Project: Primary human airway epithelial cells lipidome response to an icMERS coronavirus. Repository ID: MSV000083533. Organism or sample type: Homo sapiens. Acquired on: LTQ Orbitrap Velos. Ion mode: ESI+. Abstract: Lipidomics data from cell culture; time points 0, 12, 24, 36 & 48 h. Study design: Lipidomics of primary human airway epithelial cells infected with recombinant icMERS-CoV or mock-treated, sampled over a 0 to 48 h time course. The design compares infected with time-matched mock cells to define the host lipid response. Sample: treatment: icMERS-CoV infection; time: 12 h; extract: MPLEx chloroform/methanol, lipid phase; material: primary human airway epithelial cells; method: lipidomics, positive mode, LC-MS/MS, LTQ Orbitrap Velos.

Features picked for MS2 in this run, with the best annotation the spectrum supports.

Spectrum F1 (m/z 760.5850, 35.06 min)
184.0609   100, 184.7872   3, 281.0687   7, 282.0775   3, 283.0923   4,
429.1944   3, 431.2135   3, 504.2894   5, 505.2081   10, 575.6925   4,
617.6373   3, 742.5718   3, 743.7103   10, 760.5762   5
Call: The ion is C42H83NO8P+. Likely class: Glycerophospholipids. (p = 0.90).
Fragment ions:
184.0609 C8H10NO4+

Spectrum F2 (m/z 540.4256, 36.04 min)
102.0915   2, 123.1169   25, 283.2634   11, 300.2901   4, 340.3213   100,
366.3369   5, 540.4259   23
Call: The ion is C31H58NO6+. Likely class: Fatty Acyls. (p = 0.99).
Fragment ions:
123.1169 C9H15+
283.2634 C18H35O2+
340.3213 C21H42NO2+
366.3369 C23H44NO2+
540.4259 precursor

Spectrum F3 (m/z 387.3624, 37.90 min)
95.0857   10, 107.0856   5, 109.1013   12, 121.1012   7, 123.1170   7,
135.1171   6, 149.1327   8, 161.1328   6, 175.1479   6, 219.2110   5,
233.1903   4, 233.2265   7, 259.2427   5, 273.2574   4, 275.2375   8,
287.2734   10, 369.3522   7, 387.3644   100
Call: The ion is C27H47O+. Likely class: Steroids and steroid derivatives. (p = 1.00).
Fragment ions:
95.0857 C7H11+
107.0856 C8H11+
109.1013 C8H13+
121.1012 C9H13+
123.1170 C9H15+
135.1171 C10H15+
149.1327 C11H17+
161.1328 C12H17+
175.1479 C13H19+
219.2110 C16H27+
233.1903 C16H25O+
233.2265 C17H29+
259.2427 C19H31+
273.2574 C20H33+
275.2375 C19H31O+
287.2734 C21H35+
369.3522 C27H45+
387.3644 precursor

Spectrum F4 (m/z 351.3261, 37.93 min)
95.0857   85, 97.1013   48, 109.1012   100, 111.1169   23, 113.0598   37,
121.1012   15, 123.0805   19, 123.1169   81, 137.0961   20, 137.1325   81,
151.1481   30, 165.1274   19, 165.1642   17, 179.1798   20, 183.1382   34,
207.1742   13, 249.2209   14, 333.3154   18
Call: The ion is C23H43O2+. (p = 0.98).
Fragment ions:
95.0857 C7H11+
97.1013 C7H13+
109.1012 C8H13+
111.1169 C8H15+
113.0598 C6H9O2+
121.1012 C9H13+
123.0805 C8H11O+
123.1169 C9H15+
137.0961 C9H13O+
137.1325 C10H17+
151.1481 C11H19+
165.1274 C11H17O+
165.1642 C12H21+
179.1798 C13H23+
183.1382 C11H19O2+
207.1742 C14H23O+
249.2209 C17H29O+
333.3154 C23H41O+

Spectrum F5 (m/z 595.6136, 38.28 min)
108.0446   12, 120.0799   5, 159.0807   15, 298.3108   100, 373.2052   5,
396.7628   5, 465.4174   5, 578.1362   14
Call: The ion is C38H79N2O2+. (p = 0.95).
Fragment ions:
298.3108 C19H40NO+

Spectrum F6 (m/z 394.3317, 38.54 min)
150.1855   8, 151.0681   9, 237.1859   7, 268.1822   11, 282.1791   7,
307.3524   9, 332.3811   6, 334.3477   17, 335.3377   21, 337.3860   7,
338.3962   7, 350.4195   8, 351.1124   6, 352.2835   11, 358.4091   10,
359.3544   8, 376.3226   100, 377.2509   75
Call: The ion is C24H44NO3+. (p = 0.98).
Fragment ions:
237.1859 C15H25O2+
352.2835 C21H38NO3+
376.3226 C24H42NO2+

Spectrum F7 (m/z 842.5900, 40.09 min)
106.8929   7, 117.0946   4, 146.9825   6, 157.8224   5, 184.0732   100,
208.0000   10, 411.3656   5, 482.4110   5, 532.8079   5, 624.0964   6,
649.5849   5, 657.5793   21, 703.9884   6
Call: Likely formula C46H84NO10P ([M+H]+, ion C46H85NO10P+). Likely class: Glycerophospholipids. (p = 0.96).
Fragment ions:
184.0732 C5H15NO4P+
208.0000 C5H7NO6P+
657.5793 C43H77O4+

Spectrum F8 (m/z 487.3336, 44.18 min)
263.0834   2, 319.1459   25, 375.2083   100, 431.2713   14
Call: Likely formula C30H47O3P ([M+H]+, ion C30H48O3P+). (p = 0.98).
Fragment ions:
319.1459 C18H24O3P+
375.2083 C22H32O3P+
431.2713 C26H40O3P+
Ranked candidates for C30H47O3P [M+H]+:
CCP(=O)(Oc1ccc(C(C)(C)C)cc1C(C)(C)C)Oc1ccc(C(C)(C)C)cc1C(C)(C)C (in silico) (0.08)
bis(2,4-ditert-butyl-6-methylphenyl) hydrogen phosphite, Cc1cc(C(C)(C)C)cc(C(C)(C)C)c1OP(O)Oc1c(C)cc(C(C)(C)C)cc1C(C)(C)C (0.06)
bis(2,4-ditert-butylphenyl) ethyl phosphite, CCOP(Oc1ccc(C(C)(C)C)cc1C(C)(C)C)Oc1ccc(C(C)(C)C)cc1C(C)(C)C (0.04)
bis(2,6-ditert-butyl-4-methylphenyl) hydrogen phosphite, Cc1cc(C(C)(C)C)c(OP(O)Oc2c(C(C)(C)C)cc(C)cc2C(C)(C)C)c(C(C)(C)C)c1 (0.04)
not listed (0.78)
